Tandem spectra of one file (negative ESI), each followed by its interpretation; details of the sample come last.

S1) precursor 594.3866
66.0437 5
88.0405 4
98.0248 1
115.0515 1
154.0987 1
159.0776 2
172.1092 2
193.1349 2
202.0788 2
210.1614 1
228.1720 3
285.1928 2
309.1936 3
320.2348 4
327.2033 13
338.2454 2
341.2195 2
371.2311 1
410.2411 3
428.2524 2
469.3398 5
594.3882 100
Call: Likely formula C30H53N5O7 ([M-H]-, ion C30H52N5O7-). Class: Peptidomimetics. Estimated probability 0.96.
Possible structures for C30H53N5O7 [M-H]- (probability): emericellamide D, CCCCCCC(C)C1CC(=O)NCC(=O)NC(C(C)C)C(=O)NC(CC(C)C)C(=O)NC(C)C(=O)NC(C)C(=O)O1 (0.07) | CCCCCCCCC1CC(=O)NCC(=O)NC(C(C)C)C(=O)NC(CC(C)C)C(=O)NC(C)C(=O)NC(C)C(=O)O1 (in silico) (0.07) | emericellamide C, CCCCCCCC1OC(=O)C(C)NC(=O)C(C)NC(=O)C(CC(C)C)NC(=O)C(C(C)C)NC(=O)CNC(=O)C1C (0.05) | not listed (0.81)
Peak assignments: 594.3882 precursor | 469.3398 C24H45N4O5- loss of C6H7NO2 | 428.2524 C19H34N5O6- loss of C11H18O | 410.2411 C19H32N5O5- loss of C11H20O2 | 341.2195 C16H29N4O4- | 338.2454 C18H32N3O3- | 327.2033 C15H27N4O4- | 320.2348 C18H30N3O2- | 309.1936 C15H25N4O3- | 285.1928 C13H25N4O3- | 228.1720 C11H22N3O2- | 210.1614 C11H20N3O- | 193.1349 C11H17N2O- | 172.1092 C7H14N3O2- | 159.0776 C6H11N2O3- | 154.0987 C7H12N3O- | 115.0515 C4H7N2O2- | 98.0248 C4H4NO2- | 88.0405 C3H6NO2-

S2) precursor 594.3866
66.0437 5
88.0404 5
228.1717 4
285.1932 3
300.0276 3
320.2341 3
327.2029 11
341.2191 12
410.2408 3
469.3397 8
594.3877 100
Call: Likely formula C30H53N5O7 ([M-H]-, ion C30H52N5O7-). Class: Peptidomimetics. Estimated probability 0.92.
Possible structures for C30H53N5O7 [M-H]- (probability): emericellamide D, CCCCCCC(C)C1CC(=O)NCC(=O)NC(C(C)C)C(=O)NC(CC(C)C)C(=O)NC(C)C(=O)NC(C)C(=O)O1 (0.07) | CCCCCCCCC1CC(=O)NCC(=O)NC(C(C)C)C(=O)NC(CC(C)C)C(=O)NC(C)C(=O)NC(C)C(=O)O1 (in silico) (0.07) | emericellamide C, CCCCCCCC1OC(=O)C(C)NC(=O)C(C)NC(=O)C(CC(C)C)NC(=O)C(C(C)C)NC(=O)CNC(=O)C1C (0.05) | not listed (0.81)
Peak assignments: 594.3877 precursor | 469.3397 C24H45N4O5- loss of C6H7NO2 | 410.2408 C19H32N5O5- loss of C11H20O2 | 341.2191 C16H29N4O4- | 327.2029 C15H27N4O4- | 320.2341 C18H30N3O2- | 300.0276 C15H8O7-• | 285.1932 C13H25N4O3- | 228.1717 C11H22N3O2- | 88.0404 C3H6NO2-

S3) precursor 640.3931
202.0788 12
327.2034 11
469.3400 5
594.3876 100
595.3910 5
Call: Composition C31H54N5O9-; not identified further. Class: Peptidomimetics. Estimated probability 1.00.
Peak assignments: 594.3876 C30H52N5O7- loss of CH2O2 | 469.3400 C24H45N4O5- loss of C7H9NO4

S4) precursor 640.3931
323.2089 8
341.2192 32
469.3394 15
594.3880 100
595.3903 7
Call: Composition C31H54N5O9-; not identified further. Class: Peptidomimetics. Estimated probability 1.00.
Peak assignments: 594.3880 C30H52N5O7- loss of CH2O2 | 341.2192 C16H29N4O4- | 323.2089 C16H27N4O3-

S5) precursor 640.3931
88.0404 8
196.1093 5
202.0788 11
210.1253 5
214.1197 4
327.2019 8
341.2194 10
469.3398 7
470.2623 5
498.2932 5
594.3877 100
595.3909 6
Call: Composition C31H54N5O9-; not identified further. Class: Peptidomimetics. Estimated probability 1.00.
Peak assignments: 594.3877 C30H52N5O7- loss of CH2O2 | 498.2932 C23H40N5O7- loss of C8H14O2 | 470.2623 C21H36N5O7- loss of C10H18O2 | 469.3398 C24H45N4O5- loss of C7H9NO4 | 341.2194 C16H29N4O4- | 327.2019 C14H31O8- | 214.1197 C9H16N3O3- | 210.1253 C10H16N3O2- | 196.1093 C9H14N3O2- | 88.0404 C3H6NO2-

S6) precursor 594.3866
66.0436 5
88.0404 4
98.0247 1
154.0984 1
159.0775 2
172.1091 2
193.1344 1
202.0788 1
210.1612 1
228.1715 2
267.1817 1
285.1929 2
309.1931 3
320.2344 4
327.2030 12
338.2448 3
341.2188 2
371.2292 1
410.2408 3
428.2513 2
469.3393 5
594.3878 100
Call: Likely formula C30H53N5O7 ([M-H]-, ion C30H52N5O7-). Class: Peptidomimetics. Estimated probability 0.96.
Possible structures for C30H53N5O7 [M-H]- (probability): emericellamide D, CCCCCCC(C)C1CC(=O)NCC(=O)NC(C(C)C)C(=O)NC(CC(C)C)C(=O)NC(C)C(=O)NC(C)C(=O)O1 (0.07) | CCCCCCCCC1CC(=O)NCC(=O)NC(C(C)C)C(=O)NC(CC(C)C)C(=O)NC(C)C(=O)NC(C)C(=O)O1 (in silico) (0.07) | emericellamide C, CCCCCCCC1OC(=O)C(C)NC(=O)C(C)NC(=O)C(CC(C)C)NC(=O)C(C(C)C)NC(=O)CNC(=O)C1C (0.05) | not listed (0.81)
Peak assignments: 594.3878 precursor | 469.3393 C24H45N4O5- loss of C6H7NO2 | 428.2513 C19H34N5O6- loss of C11H18O | 410.2408 C19H32N5O5- loss of C11H20O2 | 371.2292 C17H31N4O5- | 341.2188 C16H29N4O4- | 338.2448 C18H32N3O3- | 327.2030 C15H27N4O4- | 320.2344 C18H30N3O2- | 309.1931 C15H25N4O3- | 285.1929 C13H25N4O3- | 228.1715 C11H22N3O2- | 210.1612 C11H20N3O- | 193.1344 C11H17N2O- | 172.1091 C7H14N3O2- | 159.0775 C6H11N2O3- | 154.0984 C7H12N3O- | 98.0247 C4H4NO2- | 88.0404 C3H6NO2-

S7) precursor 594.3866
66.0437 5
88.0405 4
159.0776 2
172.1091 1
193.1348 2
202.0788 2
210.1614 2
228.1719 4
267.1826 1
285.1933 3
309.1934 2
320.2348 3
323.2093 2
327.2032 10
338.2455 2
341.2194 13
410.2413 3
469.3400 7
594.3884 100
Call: Likely formula C30H53N5O7 ([M-H]-, ion C30H52N5O7-). Class: Peptidomimetics. Estimated probability 0.97.
Possible structures for C30H53N5O7 [M-H]- (probability): emericellamide D, CCCCCCC(C)C1CC(=O)NCC(=O)NC(C(C)C)C(=O)NC(CC(C)C)C(=O)NC(C)C(=O)NC(C)C(=O)O1 (0.07) | CCCCCCCCC1CC(=O)NCC(=O)NC(C(C)C)C(=O)NC(CC(C)C)C(=O)NC(C)C(=O)NC(C)C(=O)O1 (in silico) (0.07) | emericellamide C, CCCCCCCC1OC(=O)C(C)NC(=O)C(C)NC(=O)C(CC(C)C)NC(=O)C(C(C)C)NC(=O)CNC(=O)C1C (0.05) | not listed (0.81)
Peak assignments: 594.3884 precursor | 469.3400 C24H45N4O5- loss of C6H7NO2 | 410.2413 C19H32N5O5- loss of C11H20O2 | 341.2194 C16H29N4O4- | 338.2455 C18H32N3O3- | 327.2032 C15H27N4O4- | 323.2093 C16H27N4O3- | 320.2348 C18H30N3O2- | 309.1934 C15H25N4O3- | 285.1933 C13H25N4O3- | 267.1826 C13H23N4O2- | 228.1719 C11H22N3O2- | 210.1614 C11H20N3O- | 193.1348 C11H17N2O- | 172.1091 C7H14N3O2- | 159.0776 C6H11N2O3- | 88.0405 C3H6NO2-

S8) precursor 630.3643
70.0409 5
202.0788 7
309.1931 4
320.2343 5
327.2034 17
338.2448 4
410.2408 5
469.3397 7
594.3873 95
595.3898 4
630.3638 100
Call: Likely formula C30H53N5O7 ([M+Cl]-, ion C30H53ClN5O7-). Class: Peptidomimetics. Estimated probability 0.96.
Possible structures for C30H53N5O7 [M+Cl]- (probability): emericellamide D, CCCCCCC(C)C1CC(=O)NCC(=O)NC(C(C)C)C(=O)NC(CC(C)C)C(=O)NC(C)C(=O)NC(C)C(=O)O1 (0.14) | emericellamide C, CCCCCCCC1OC(=O)C(C)NC(=O)C(C)NC(=O)C(CC(C)C)NC(=O)C(C(C)C)NC(=O)CNC(=O)C1C (0.11) | CCCCCCCCC1CC(=O)NCC(=O)NC(C(C)C)C(=O)NC(CC(C)C)C(=O)NC(C)C(=O)NC(C)C(=O)O1 (in silico) (0.09) | CCCCCCC(C)C1OC(=O)CNC(=O)C(C)NC(=O)C(CC(C)C)NC(=O)C(C(C)C)NC(=O)CNC(=O)C1C (0.04) | not listed (0.62)
Peak assignments: 630.3638 precursor | 594.3873 C30H52N5O7- loss of HCl | 469.3397 C24H45N4O5- loss of C6H8ClNO2 | 410.2408 C19H32N5O5- | 338.2448 C18H32N3O3- | 327.2034 C15H27N4O4- | 320.2343 C18H30N3O2- | 309.1931 C15H25N4O3-

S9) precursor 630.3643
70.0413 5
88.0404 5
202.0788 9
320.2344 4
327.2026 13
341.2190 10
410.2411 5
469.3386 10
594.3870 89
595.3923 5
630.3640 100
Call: Likely formula C30H53N5O7 ([M+Cl]-, ion C30H53ClN5O7-). Class: Peptidomimetics. Estimated probability 0.95.
Possible structures for C30H53N5O7 [M+Cl]- (probability): emericellamide D, CCCCCCC(C)C1CC(=O)NCC(=O)NC(C(C)C)C(=O)NC(CC(C)C)C(=O)NC(C)C(=O)NC(C)C(=O)O1 (0.14) | emericellamide C, CCCCCCCC1OC(=O)C(C)NC(=O)C(C)NC(=O)C(CC(C)C)NC(=O)C(C(C)C)NC(=O)CNC(=O)C1C (0.11) | CCCCCCCCC1CC(=O)NCC(=O)NC(C(C)C)C(=O)NC(CC(C)C)C(=O)NC(C)C(=O)NC(C)C(=O)O1 (in silico) (0.09) | CCCCCCC(C)C1OC(=O)CNC(=O)C(C)NC(=O)C(CC(C)C)NC(=O)C(C(C)C)NC(=O)CNC(=O)C1C (0.04) | not listed (0.62)
Peak assignments: 630.3640 precursor | 594.3870 C30H52N5O7- loss of HCl | 469.3386 C24H45N4O5- loss of C6H8ClNO2 | 410.2411 C19H32N5O5- | 341.2190 C16H29N4O4- | 320.2344 C18H30N3O2- | 88.0404 C3H6NO2-

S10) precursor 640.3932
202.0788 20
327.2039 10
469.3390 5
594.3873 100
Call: Composition C31H54N5O9-; not identified further. Class: Peptidomimetics. Estimated probability 1.00.
Peak assignments: 594.3873 C30H52N5O7- loss of CH2O2 | 327.2039 C15H27N4O4-

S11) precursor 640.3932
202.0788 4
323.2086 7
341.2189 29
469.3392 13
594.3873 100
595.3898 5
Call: Composition C31H54N5O9-; not identified further. Class: Peptidomimetics. Estimated probability 1.00.
Peak assignments: 594.3873 C30H52N5O7- loss of CH2O2 | 323.2086 C16H27N4O3-

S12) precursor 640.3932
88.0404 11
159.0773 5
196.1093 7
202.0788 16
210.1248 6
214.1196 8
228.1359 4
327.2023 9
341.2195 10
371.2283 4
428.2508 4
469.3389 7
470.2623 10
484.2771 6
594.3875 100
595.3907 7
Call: Composition C31H54N5O9-; not identified further. Class: Peptidomimetics. Estimated probability 1.00.
Peak assignments: 594.3875 C30H52N5O7- loss of CH2O2 | 484.2771 C22H38N5O7- loss of C9H16O2 | 470.2623 C21H36N5O7- loss of C10H18O2 | 428.2508 C19H34N5O6- | 371.2283 C16H35O9- | 341.2195 C16H29N4O4- | 327.2023 C14H31O8- | 228.1359 C10H18N3O3- | 214.1196 C9H16N3O3- | 210.1248 C10H16N3O2- | 196.1093 C9H14N3O2- | 159.0773 C6H11N2O3- | 88.0404 C3H6NO2-

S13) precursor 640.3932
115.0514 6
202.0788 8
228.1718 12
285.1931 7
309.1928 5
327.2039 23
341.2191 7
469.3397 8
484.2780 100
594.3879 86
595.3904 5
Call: Composition C31H54N5O9-; not identified further. Class: Peptidomimetics. Estimated probability 0.99.
Peak assignments: 594.3879 C30H52N5O7- loss of CH2O2 | 484.2780 C22H38N5O7- loss of C9H16O2 | 469.3397 C24H45N4O5- loss of C7H9NO4 | 327.2039 C15H27N4O4- | 285.1931 C13H25N4O3- | 228.1718 C11H22N3O2- | 115.0514 C4H7N2O2-

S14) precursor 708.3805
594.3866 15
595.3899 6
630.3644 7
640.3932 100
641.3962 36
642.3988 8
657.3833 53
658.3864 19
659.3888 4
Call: Composition C32H55N5NaO11-; not identified further. This ion alone may not settle the call. Estimated probability 0.96.
Peak assignments: 657.3833 C32H55N3O11-• | 640.3932 C31H54N5O9- loss of CHNaO2

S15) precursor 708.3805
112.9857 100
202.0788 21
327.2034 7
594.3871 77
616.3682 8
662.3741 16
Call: Composition C32H55N5NaO11-; not identified further. This ion alone may not settle the call. Estimated probability 0.94.
Peak assignments: 662.3741 C31H53N5NaO9- loss of CH2O2 | 594.3871 C30H52N5O7- loss of C2H3NaO4 | 112.9857 C2H2NaO4-

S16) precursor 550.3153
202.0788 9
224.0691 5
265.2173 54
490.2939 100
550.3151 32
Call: Fragments are those of a lysophosphatidylcholine. Mass fits LPC 17:2, C25H48NO7P, as [M+HCOO]-.
Peak assignments: 550.3151 precursor | 490.2939 C24H45NO7P- loss of C2H4O2 | 265.2173 C17H29O2- | 224.0691 C7H15NO5P-

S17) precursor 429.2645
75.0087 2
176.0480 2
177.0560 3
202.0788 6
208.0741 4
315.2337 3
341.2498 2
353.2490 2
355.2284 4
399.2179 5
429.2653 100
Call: Composition C26H37O5-; not identified further. Class: Prenol lipids. Estimated probability 0.99.
Peak assignments: 429.2653 precursor | 399.2179 C24H31O5- loss of C2H6 | 355.2284 C23H31O3- loss of C3H6O2 | 353.2490 C24H33O2- loss of C2H4O3 | 315.2337 C21H31O2- loss of C5H6O3 | 208.0741 C11H12O4-• | 177.0560 C10H9O3- | 176.0480 C10H8O3-• | 75.0087 C2H3O3-

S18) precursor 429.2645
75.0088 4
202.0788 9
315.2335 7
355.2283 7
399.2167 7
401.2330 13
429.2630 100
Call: Composition C26H37O5-; not identified further. Estimated probability 0.97.
Peak assignments: 429.2630 precursor | 401.2330 C24H33O5- loss of C2H4 | 399.2167 C24H31O5- loss of C2H6 | 355.2283 C23H31O3- loss of C3H6O2 | 315.2335 C21H31O2- loss of C5H6O3 | 75.0088 C2H3O3-

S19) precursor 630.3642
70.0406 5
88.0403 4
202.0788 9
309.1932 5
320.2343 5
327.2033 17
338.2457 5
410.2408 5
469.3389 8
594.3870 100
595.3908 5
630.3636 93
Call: Likely formula C30H53N5O7 ([M+Cl]-, ion C30H53ClN5O7-). Class: Peptidomimetics. Estimated probability 0.96.
Possible structures for C30H53N5O7 [M+Cl]- (probability): emericellamide D, CCCCCCC(C)C1CC(=O)NCC(=O)NC(C(C)C)C(=O)NC(CC(C)C)C(=O)NC(C)C(=O)NC(C)C(=O)O1 (0.14) | emericellamide C, CCCCCCCC1OC(=O)C(C)NC(=O)C(C)NC(=O)C(CC(C)C)NC(=O)C(C(C)C)NC(=O)CNC(=O)C1C (0.11) | CCCCCCCCC1CC(=O)NCC(=O)NC(C(C)C)C(=O)NC(CC(C)C)C(=O)NC(C)C(=O)NC(C)C(=O)O1 (in silico) (0.09) | CCCCCCC(C)C1OC(=O)CNC(=O)C(C)NC(=O)C(CC(C)C)NC(=O)C(C(C)C)NC(=O)CNC(=O)C1C (0.04) | not listed (0.62)
Peak assignments: 630.3636 precursor | 594.3870 C30H52N5O7- loss of HCl | 469.3389 C24H45N4O5- loss of C6H8ClNO2 | 410.2408 C19H32N5O5- | 338.2457 C18H32N3O3- | 327.2033 C15H27N4O4- | 320.2343 C18H30N3O2- | 309.1932 C15H25N4O3- | 88.0403 C3H6NO2-

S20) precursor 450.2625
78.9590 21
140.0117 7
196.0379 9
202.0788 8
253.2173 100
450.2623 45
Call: LPE 16:1, C21H42NO7P, [M-H]-; lysophosphatidylethanolamine by its class-specific fragments.
Peak assignments: 450.2623 precursor | 253.2173 C16H29O2- loss of C5H12NO5P | 196.0379 C5H11NO5P- | 140.0117 C2H7NO4P- | 78.9590 O3P-

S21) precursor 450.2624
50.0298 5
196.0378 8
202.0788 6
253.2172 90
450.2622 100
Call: Fragments are those of a lysophosphatidylethanolamine. Mass fits LPE 16:1, C21H42NO7P, as [M-H]-.
Peak assignments: 450.2622 precursor | 253.2172 C16H29O2- loss of C5H12NO5P | 196.0378 C5H11NO5P-

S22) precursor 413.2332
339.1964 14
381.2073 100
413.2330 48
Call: Composition C25H33O5-; not identified further. Estimated probability 1.00.
Peak assignments: 413.2330 precursor | 381.2073 C24H29O4- loss of CH4O | 339.1964 C22H27O3- loss of C3H6O2

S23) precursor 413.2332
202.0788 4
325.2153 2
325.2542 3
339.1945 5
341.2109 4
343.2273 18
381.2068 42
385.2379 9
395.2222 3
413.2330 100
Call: Composition C25H33O5-; not identified further. Estimated probability 0.99.
Peak assignments: 413.2330 precursor | 395.2222 C25H31O4- loss of H2O | 385.2379 C24H33O4- loss of CO | 381.2068 C24H29O4- loss of CH4O | 343.2273 C22H31O3- loss of C3H2O2 | 325.2542 C23H33O- loss of C2O4

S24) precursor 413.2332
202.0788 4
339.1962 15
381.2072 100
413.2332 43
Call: Composition C25H33O5-; not identified further. Estimated probability 1.00.
Peak assignments: 413.2332 precursor | 381.2072 C24H29O4- loss of CH4O | 339.1962 C22H27O3- loss of C3H6O2

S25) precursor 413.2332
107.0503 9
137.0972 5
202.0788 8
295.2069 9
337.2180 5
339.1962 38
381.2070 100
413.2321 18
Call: Composition C25H33O5-; not identified further. Estimated probability 1.00.
Peak assignments: 413.2321 precursor | 381.2070 C24H29O4- loss of CH4O | 339.1962 C22H27O3- loss of C3H6O2 | 337.2180 C23H29O2- loss of C2H4O3 | 295.2069 C21H27O- loss of C4H6O4 | 137.0972 C9H13O- | 107.0503 C7H7O-
